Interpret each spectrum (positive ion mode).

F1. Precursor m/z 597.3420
# above 25% of base peak
79.0549 [C6H7+] 81.0706 [C6H9+] 91.0548 [C7H7+] 93.0704 [C7H9+] 95.0498 [C6H7O+] 105.0703 [C8H9+] 107.0859 [C8H11+] 109.0652 [C7H9O+] 121.1015 [C9H13+] 123.1169 [C9H15+] 133.1013 [C10H13+] 135.1169 [C10H15+] 139.1117 [C9H15O+] 193.0859 [C11H13O3+] 197.0806 [C10H13O4+] 211.0965 [C11H15O4+] 237.1485 [C14H21O3+] 313.1795 [C20H25O3+] 361.2007 [C21H29O5+] 519.2749 [C32H39O6+ (loss of C3H10O2)] 597.3418 [C35H49O8+ precursor]
# 5-25%
67.0551 [C5H7+] 97.0654 [C6H9O+] 123.0807 [C8H11O+] 151.1118 [C10H15O+] 179.0705 [C10H11O3+] 265.1432 [C15H21O4+] 579.3328 [C35H47O7+ (loss of H2O)]
Assignment: C35H49O8+ fits the precursor and fragments; [M+H]+ of C35H48O8. Structure not assigned. Energy setting: 27.5.

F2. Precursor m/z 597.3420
# above 25% of base peak
79.0550 [C6H7+] 81.0706 [C6H9+] 91.0548 [C7H7+] 93.0705 [C7H9+] 105.0703 [C8H9+] 107.0860 [C8H11+] 133.1013 [C10H13+] 135.1170 [C10H15+] 139.1119 [C9H15O+] 179.0703 [C10H11O3+] 193.0861 [C11H13O3+] 197.0810 [C10H13O4+] 211.0964 [C11H15O4+] 237.1485 [C14H21O3+] 597.3426 [C35H49O8+ precursor]
# 5-25%
67.0550 [C5H7+] 95.0497 [C6H7O+] 95.0861 [C7H11+] 97.0654 [C6H9O+] 121.1014 [C9H13+] 153.0548 [C8H9O3+] 167.1068 [C10H15O2+] 265.1433 [C15H21O4+] 273.1483 [C17H21O3+] 313.1800 [C20H25O3+] 429.2282 [C25H33O6+] 519.2741 [C32H39O6+ (loss of C3H10O2)] 579.3311 [C35H47O7+ (loss of H2O)]
Assignment: Best ion formula, uncertain: C35H49O8+. Estimated probability 0.79. Energy setting: 27.5.

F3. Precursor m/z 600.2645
# above 25% of base peak
249.1120 [C14H17O4+]
# 5-25%
129.0699 [C10H9+] 131.0856 [C10H11+] 159.0804 [C11H11O+] 187.0753 [C12H11O2+] 204.0779 250.1157
# below 5%
107.0495 128.0620 141.0702 144.0569 145.0650 157.0647 161.0961 167.0703 170.0726 171.0804 189.0907 [C12H13O2+] 216.0785 219.1012 231.1016
Assignment: Ion C28H42NO13+, likely [M+NH4]+ of C28H38O13; structure open. Class: Lignan glycosides. Estimated probability 1.00. Energy setting: 27.5.
Ranked candidates for C28H38O13 [M+NH4]+: Lyoniresinol 9'-glucoside, COc1cc(C2c3c(cc(OC)c(O)c3OC)CC(CO)C2COC2OC(CO)C(O)C(O)C2O)cc(OC)c1O (0.26) | Lyoniresinol 9-glucoside, COc1cc(C2c3c(cc(OC)c(O)c3OC)CC(COC3OC(CO)C(O)C(O)C3O)C2CO)cc(OC)c1O (0.07) | none of these (0.67)

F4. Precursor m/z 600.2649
# above 25% of base peak
153.0182 [C7H5O4+]
# 5-25%
69.0343 [C4H5O+] 69.0834 81.0340 [C5H5O+] 81.0705 [C6H9+] 85.0292 [C4H5O2+] 95.0860 [C7H11+] 105.0705 [C8H9+] 119.0858 [C9H11+] 123.1170 [C9H15+] 127.0392 [C6H7O3+] 129.0548 [C6H9O3+] 147.1170 [C11H15+] 161.1329 [C12H17+] 171.0291 [C7H7O5+] 173.1328 [C13H17+] 237.1486 [C14H21O3+] 269.1749 [C15H25O4+] 315.0705 [C13H15O9+]
# below 5%
67.0549 [C5H7+] 97.0292 [C5H5O2+] 109.0287 [C6H5O2+] 131.0853 [C10H11+] 143.0337 [C6H7O4+] 145.1012 251.1650 [C15H23O3+] 279.1128 297.0602 [C13H13O8+]
Assignment: Ion C28H42NO13+, likely [M+NH4]+ of C28H38O13; structure open. Estimated probability 0.99. Energy setting: 27.5.

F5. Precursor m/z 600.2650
# above 25% of base peak
135.0442 [C8H7O2+] 149.0598 [C9H9O2+] 193.0860 [C11H13O3+] 209.0808 [C11H13O4+]
# 5-25%
79.0549 [C6H7+] 91.0548 [C7H7+] 93.0341 [C6H5O+] 93.0705 [C7H9+] 103.0546 [C8H7+] 105.0703 [C8H9+] 106.0417 [C7H6O+•] 107.0495 [C7H7O+] 118.0416 [C8H6O+•] 121.0650 [C8H9O+] 124.0523 125.0599 [C7H9O2+] 133.0648 [C9H9O+] 136.0475 137.0596 [C8H9O2+] 150.0674 153.0907 [C9H13O2+] 161.0599 [C10H9O2+] 165.0910 [C10H13O2+] 167.0703 [C9H11O3+] 177.0546 [C10H9O3+] 181.0858 [C10H13O3+] 215.1062 [C14H15O2+] 459.1735
Assignment: Ion C28H42NO13+, likely [M+NH4]+ of C28H38O13; structure open. Estimated probability 0.98. Energy setting: 27.5.

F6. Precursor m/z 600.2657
# above 25% of base peak
193.0860 [C11H13O3+] 209.0810 [C11H13O4+]
# 5-25%
79.0549 [C6H7+] 91.0548 [C7H7+] 93.0340 [C6H5O+] 93.0704 [C7H9+] 103.0547 [C8H7+] 105.0704 [C8H9+] 106.0418 [C7H6O+•] 118.0416 [C8H6O+•] 121.0650 [C8H9O+] 124.0522 133.0648 [C9H9O+] 137.0598 [C8H9O2+] 149.0598 [C9H9O2+] 150.0679 [C9H10O2+•] 153.0906 [C9H13O2+] 161.0601 [C10H9O2+] 165.0912 [C10H13O2+] 167.0705 [C9H11O3+] 177.0547 [C10H9O3+] 181.0860 [C10H13O3+] 309.1245 310.1270 337.1177 338.1221 339.1288 [C13H23O10+] 479.2016
Assignment: Ion C28H42NO13+, likely [M+NH4]+ of C28H38O13; structure open. Estimated probability 0.98. Energy setting: 27.5.

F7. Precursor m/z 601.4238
# above 25% of base peak
81.0704 [C6H9+] 91.0548 [C7H7+] 93.0704 [C7H9+] 95.0859 [C7H11+] 105.0703 [C8H9+] 107.0858 [C8H11+] 119.0858 [C9H11+] 121.1013 [C9H13+] 145.1012 [C11H13+] 147.0800 [C10H11O+] 157.1014 [C12H13+] 165.0911 [C10H13O2+] 221.1535 [C14H21O2+] 601.4247 [C40H57O4+ precursor]
# 5-25%
55.0549 [C4H7+] 67.0551 [C5H7+] 69.0706 [C5H9+] 79.0548 [C6H7+] 109.1015 [C8H13+] 123.0806 [C8H11O+] 131.0855 [C10H11+] 133.1015 [C10H13+] 137.0960 [C9H13O+] 143.0859 [C11H11+] 151.0756 [C9H11O2+] 159.1169 [C12H15+] 169.1008 [C13H13+] 203.1431 [C14H19O+]
Assignment: The ion is C40H57O4+. Class: Prenol lipids. Estimated probability 0.98. Energy setting: 27.5.

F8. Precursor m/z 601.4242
# above 25% of base peak
55.0551 [C4H7+] 67.0551 [C5H7+] 69.0707 [C5H9+] 79.0549 [C6H7+] 81.0706 [C6H9+] 91.0547 [C7H7+] 93.0705 [C7H9+] 95.0861 [C7H11+] 105.0703 [C8H9+] 107.0859 [C8H11+] 109.1016 [C8H13+] 119.0858 [C9H11+] 121.1014 [C9H13+] 131.0857 [C10H11+] 133.1014 [C10H13+] 142.0778 [C11H10+•] 143.0858 [C11H11+] 145.1012 [C11H13+] 147.1171 [C11H15+] 157.1012 [C12H13+] 159.1170 [C12H15+] 167.1065 [C10H15O2+] 169.1010 [C13H13+] 171.1169 [C13H15+] 177.0543 [C10H9O3+]
# 5-25%
95.0497 [C6H7O+] 135.1167 [C10H15+] 183.1170 [C14H15+]
Assignment: The ion is C40H57O4+. Class: Prenol lipids. Estimated probability 0.99. Energy setting: 27.5.

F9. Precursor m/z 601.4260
# above 25% of base peak
55.0551 [C4H7+] 67.0550 [C5H7+] 69.0707 [C5H9+] 79.0550 [C6H7+] 81.0706 [C6H9+] 83.0863 [C6H11+] 91.0548 [C7H7+] 93.0704 [C7H9+] 95.0861 [C7H11+] 105.0703 [C8H9+] 107.0859 [C8H11+] 109.1016 [C8H13+] 119.0858 [C9H11+] 121.1014 [C9H13+] 131.0856 [C10H11+] 133.1013 [C10H13+] 135.1170 [C10H15+] 143.0858 [C11H11+] 145.1013 [C11H13+] 157.1012 [C12H13+] 159.1170 [C12H15+] 167.1067 [C10H15O2+] 169.1010 [C13H13+] 171.1168 [C13H15+] 173.1327 [C13H17+] 183.1169 [C14H15+] 221.1551 233.1530 [C15H21O2+]
Assignment: The ion is C40H57O4+. Class: Prenol lipids. Estimated probability 1.00. Energy setting: 27.5.

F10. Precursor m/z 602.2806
# above 25% of base peak
153.0183 [C7H5O4+]
# 5-25%
81.0342 [C5H5O+] 127.0391 [C6H7O3+] 171.0289 [C7H7O5+] 297.0604 [C13H13O8+] 315.0709 [C13H15O9+]
# below 5%
69.0343 79.0185 81.0705 85.0291 97.0289 [C5H5O2+] 109.0288 [C6H5O2+] 125.0235 143.0340 [C6H7O4+] 154.0217
Assignment: Ion C28H44NO13+, likely [M+NH4]+ of C28H40O13; structure open. Estimated probability 0.99. Energy setting: 27.5.
Ranked candidates for C28H40O13 [M+NH4]+: CC(C)CCC1(O)C(=O)C(C)(C)C(OC2OC(COC(=O)c3cc(O)c(O)c(O)c3)C(O)C(O)C2O)C(C)(C)C1=O (in silico) (0.19) | none of these (0.81)

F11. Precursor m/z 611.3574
# above 25% of base peak
67.0551 [C5H7+] 79.0549 [C6H7+] 81.0706 [C6H9+] 91.0548 [C7H7+] 93.0705 [C7H9+] 95.0497 [C6H7O+] 105.0703 [C8H9+] 107.0860 [C8H11+] 133.1013 [C10H13+] 135.1169 [C10H15+] 193.0860 [C11H13O3+] 211.0964 [C11H15O4+] 225.1119 [C12H17O4+] 237.1484 [C14H21O3+] 611.3552 [C36H51O8+ precursor]
# 5-25%
57.0708 [C4H9+] 69.0707 [C5H9+] 85.0654 [C5H9O+] 95.0860 [C7H11+] 97.0653 [C6H9O+] 109.0652 [C7H9O+] 121.1014 [C9H13+] 123.1171 [C9H15+] 139.1118 [C9H15O+] 153.0547 [C8H9O3+] 251.1642 [C15H23O3+] 273.1487 [C17H21O3+] 443.2419 [C26H35O6+]
Assignment: Best ion formula, uncertain: C36H51O8+. Estimated probability 0.82. Energy setting: 27.5.

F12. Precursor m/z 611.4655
# above 25% of base peak
55.0551 [C4H7+] 67.0550 [C5H7+] 69.0706 [C5H9+] 79.0549 [C6H7+] 81.0705 [C6H9+] 91.0547 [C7H7+] 93.0704 [C7H9+] 95.0860 [C7H11+] 105.0702 [C8H9+] 107.0859 [C8H11+] 109.1014 [C8H13+] 119.0858 [C9H11+] 121.1013 [C9H13+] 135.1168 [C10H15+] 261.2211 [C18H29O+] 279.2316 [C18H31O2+] 611.4673 [C39H63O5+ precursor]
# 5-25%
83.0861 [C6H11+] 117.0701 [C9H9+] 123.1170 [C9H15+] 131.0856 [C10H11+] 133.1013 [C10H13+] 145.1011 [C11H13+] 147.1166 [C11H15+] 159.1168 [C12H15+] 161.1324 [C12H17+] 173.1326 [C13H17+] 557.4553 [C36H61O4+ (loss of C3H2O)]
Assignment: The ion is C39H63O5+. Estimated probability 0.99. Energy setting: 27.5.

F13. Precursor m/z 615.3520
# above 25% of base peak
151.1118 [C10H15O+] 193.0860 [C11H13O3+] 211.0965 [C11H15O4+] 429.2271 [C25H33O6+] 597.3414 [C35H49O8+ (loss of H2O)] 615.3534 [C35H51O9+ precursor]
# 5-25%
71.0499 [C4H7O+] 79.0549 [C6H7+] 81.0705 [C6H9+] 91.0548 [C7H7+] 93.0705 [C7H9+] 105.0703 [C8H9+] 107.0860 [C8H11+] 109.1015 [C8H13+] 113.0601 [C6H9O2+] 121.1015 [C9H13+] 133.1013 [C10H13+] 153.0547 [C8H9O3+] 165.0912 [C10H13O2+] 205.0861 [C12H13O3+] 237.1481 [C14H21O3+] 265.1431 [C15H21O4+] 273.1487 [C17H21O3+] 291.1590 [C17H23O4+] 343.1901 [C21H27O4+] 361.2008 [C21H29O5+] 579.3326 [C35H47O7+ (loss of 2 H2O)] 598.3470
Assignment: The ion is C35H51O9+. Estimated probability 0.95. Energy setting: 27.5.

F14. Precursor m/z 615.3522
# above 25% of base peak
81.0706 [C6H9+] 107.0860 [C8H11+] 133.1013 [C10H13+] 193.0860 [C11H13O3+] 211.0965 [C11H15O4+] 429.2277 [C25H33O6+] 597.3420 [C35H49O8+ (loss of H2O)] 615.3513 [C35H51O9+ precursor]
# 5-25%
55.0551 [C4H7+] 67.0551 [C5H7+] 71.0499 [C4H7O+] 79.0549 [C6H7+] 91.0548 [C7H7+] 93.0705 [C7H9+] 95.0860 [C7H11+] 97.1017 [C7H13+] 105.0703 [C8H9+] 109.1015 [C8H13+] 113.0600 [C6H9O2+] 121.1016 [C9H13+] 123.1171 [C9H15+] 125.0963 [C8H13O+] 151.1117 [C10H15O+] 165.0912 [C10H13O2+] 189.1121 [C9H17O4+] 237.1484 [C14H21O3+] 265.1439 [C15H21O4+] 361.2006 [C21H29O5+]
Assignment: The ion is C35H51O9+. Estimated probability 0.95. Energy setting: 27.5.

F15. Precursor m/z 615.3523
# above 25% of base peak
69.0220 79.0549 [C6H7+] 81.0706 [C6H9+] 91.0549 [C7H7+] 93.0704 [C7H9+] 105.0703 [C8H9+] 107.0859 [C8H11+] 121.1013 [C9H13+] 133.1011 [C10H13+] 135.1169 [C10H15+] 193.0858 [C11H13O3+] 211.0964 [C11H15O4+] 245.1536 [C16H21O2+] 277.1433 [C16H21O4+] 361.2008 [C21H29O5+] 597.3414 [C35H49O8+ (loss of H2O)]
# 5-25%
67.0550 [C5H7+] 95.0860 [C7H11+] 111.0442 [C6H7O2+] 113.0599 [C6H9O2+] 123.1170 [C9H15+] 131.0858 [C10H11+] 161.0597 [C10H9O2+] 165.0912 [C10H13O2+] 237.1481 [C14H21O3+] 259.1335 [C16H19O3+] 429.2274 [C25H33O6+] 527.2980
Assignment: The ion is C35H51O9+. Estimated probability 0.95. Energy setting: 27.5.

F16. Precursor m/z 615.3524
# above 25% of base peak
81.0706 [C6H9+] 193.0860 [C11H13O3+] 211.0965 [C11H15O4+] 361.2009 [C21H29O5+] 429.2272 [C25H33O6+] 597.3419 [C35H49O8+ (loss of H2O)]
# 5-25%
67.0550 [C5H7+] 71.0499 [C4H7O+] 79.0549 [C6H7+] 91.0547 [C7H7+] 93.0704 [C7H9+] 105.0702 [C8H9+] 107.0859 [C8H11+] 109.1015 [C8H13+] 113.0601 [C6H9O2+] 121.1014 [C9H13+] 123.1171 [C9H15+] 133.1012 [C10H13+] 151.1117 [C10H15O+] 165.0914 [C10H13O2+] 175.0754 [C11H11O2+] 237.1479 [C14H21O3+] 343.1903 [C21H27O4+] 447.2383 [C25H35O7+] 527.2996 [C31H43O7+ (loss of C4H8O2)] 579.3300 598.3455 615.3516 [C35H51O9+ precursor]
Assignment: The ion is C35H51O9+. Estimated probability 0.95. Energy setting: 27.5.

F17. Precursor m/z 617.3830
# above 25% of base peak
119.0493 [C8H7O+] 147.0440 [C9H7O2+] 617.3830 [C39H53O6+ precursor]
# 5-25%
81.0706 [C6H9+] 91.0548 [C7H7+] 95.0860 [C7H11+] 105.0702 [C8H9+] 107.0858 [C8H11+] 119.0857 [C9H11+] 121.1014 [C9H13+] 133.1012 [C10H13+] 175.1481 [C13H19+] 189.1637 [C14H21+] 217.1587 [C15H21O+] 235.1694 [C15H23O2+]
# below 5%
69.0603 69.0706 93.0704 [C7H9+] 109.1016 [C8H13+] 135.1168 [C10H15+] 145.1012 147.1169 [C11H15+] 148.0473 187.1481 199.1481 271.2054 [C19H27O+] 407.3309 [C29H43O+] 453.3355
Assignment: Ion C39H53O6+, likely [M+H]+ of C39H52O6; structure open. Class: Prenol lipids. Estimated probability 0.98. Energy setting: 27.5.
Ranked candidates for C39H52O6 [M+H]+: CC1(C(=O)O)CCC2(C)CCC3(C)C(=CC(=O)C4C5(C)CCC(OC(=O)C=Cc6ccc(O)cc6)C(C)(C)C5CCC43C)C2C1 (in silico) (0.11) | none of these (0.89)

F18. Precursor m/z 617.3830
# above 25% of base peak
119.0493 [C8H7O+] 147.0439 [C9H7O2+] 617.3831 [C39H53O6+ precursor]
# 5-25%
81.0705 [C6H9+] 91.0547 [C7H7+] 95.0860 [C7H11+] 105.0703 [C8H9+] 107.0858 [C8H11+] 119.0857 [C9H11+] 121.1014 [C9H13+] 133.1013 [C10H13+] 175.1481 [C13H19+] 189.1637 [C14H21+] 217.1587 [C15H21O+]
# below 5%
69.0707 [C5H9+] 93.0704 [C7H9+] 109.1014 [C8H13+] 135.1168 [C10H15+] 145.1011 [C11H13+] 147.1169 [C11H15+] 161.1323 [C12H17+] 187.1479 [C14H19+] 201.1638 235.1691 [C15H23O2+] 271.2058 407.3311 435.3269 453.3361
Assignment: Ion C39H53O6+, likely [M+H]+ of C39H52O6; structure open. Class: Prenol lipids. Estimated probability 0.98. Energy setting: 27.5.
Ranked candidates for C39H52O6 [M+H]+: CC1(C(=O)O)CCC2(C)CCC3(C)C(=CC(=O)C4C5(C)CCC(OC(=O)C=Cc6ccc(O)cc6)C(C)(C)C5CCC43C)C2C1 (in silico) (0.11) | none of these (0.89)

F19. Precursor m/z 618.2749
# above 25% of base peak
167.0703 [C9H11O3+] 193.0860 [C11H13O3+] 209.0808 [C11H13O4+] 211.0965 [C11H15O4+]
# 5-25%
79.0549 [C6H7+] 91.0547 [C7H7+] 103.0545 [C8H7+] 105.0702 [C8H9+] 107.0495 [C7H7O+] 118.0417 121.0649 [C8H9O+] 123.0444 [C7H7O2+] 133.0649 [C9H9O+] 137.0598 [C8H9O2+] 149.0600 [C9H9O2+] 150.0675 [C9H10O2+•] 153.0182 [C7H5O4+] 165.0910 [C10H13O2+] 177.0549 [C10H9O3+] 181.0861 [C10H13O3+] 194.0902 195.1017 [C11H15O3+]
# below 5%
95.0496 [C6H7O+] 106.0417 135.0806 [C9H11O+] 161.0599 [C10H9O2+] 163.0754 [C10H11O2+] 183.0653 [C9H11O4+]
Assignment: Ion C28H44NO14+, likely [M+NH4]+ of C28H40O14; structure open. Estimated probability 0.99. Energy setting: 27.5.

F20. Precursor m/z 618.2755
# above 25% of base peak
81.0706 [C6H9+] 153.0182 [C7H5O4+] 285.0605 [C12H13O8+]
# 5-25%
137.1326 [C10H17+] 178.0500 [C9H8NO3+] 206.0449 [C10H8NO4+]
# below 5%
79.0185 79.0549 95.0860 97.0289 123.0443 137.0599 143.0340 154.0215 177.0544
Assignment: Ion C28H44NO14+, likely [M+NH4]+ of C28H40O14; structure open. Estimated probability 0.99. Energy setting: 27.5.

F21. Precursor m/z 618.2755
# above 25% of base peak
81.0706 [C6H9+] 153.0182 [C7H5O4+] 285.0605 [C12H13O8+]
# 5-25%
137.1326 [C10H17+] 178.0500 [C9H8NO3+] 206.0449 [C10H8NO4+]
# below 5%
79.0185 79.0549 95.0860 97.0289 123.0443 137.0599 143.0340 154.0215 177.0544
Assignment: Ion C28H44NO14+, likely [M+NH4]+ of C28H40O14; structure open. Estimated probability 0.99. Energy setting: 27.5.

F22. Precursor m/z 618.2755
# above 25% of base peak
81.0706 [C6H9+] 153.0182 [C7H5O4+] 285.0604 [C12H13O8+]
# 5-25%
55.0187 [C3H3O+] 69.0343 [C4H5O+] 79.0549 [C6H7+] 85.0290 [C4H5O2+] 95.0861 [C7H11+] 97.0289 [C5H5O2+] 115.0393 [C5H7O3+] 127.0392 [C6H7O3+] 137.1325 [C10H17+] 171.0286 [C7H7O5+]
# below 5%
67.0549 71.0135 79.0185 81.0343 87.0447 105.0702 109.0286 121.1017 125.0237 137.0602 143.0340 154.0213 286.0640
Assignment: Ion C28H44NO14+, likely [M+NH4]+ of C28H40O14; structure open. Estimated probability 1.00. Energy setting: 27.5.

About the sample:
Species named by the depositors: Callistemon rigidus
Mass spectrometer: Q Exactive
Dataset: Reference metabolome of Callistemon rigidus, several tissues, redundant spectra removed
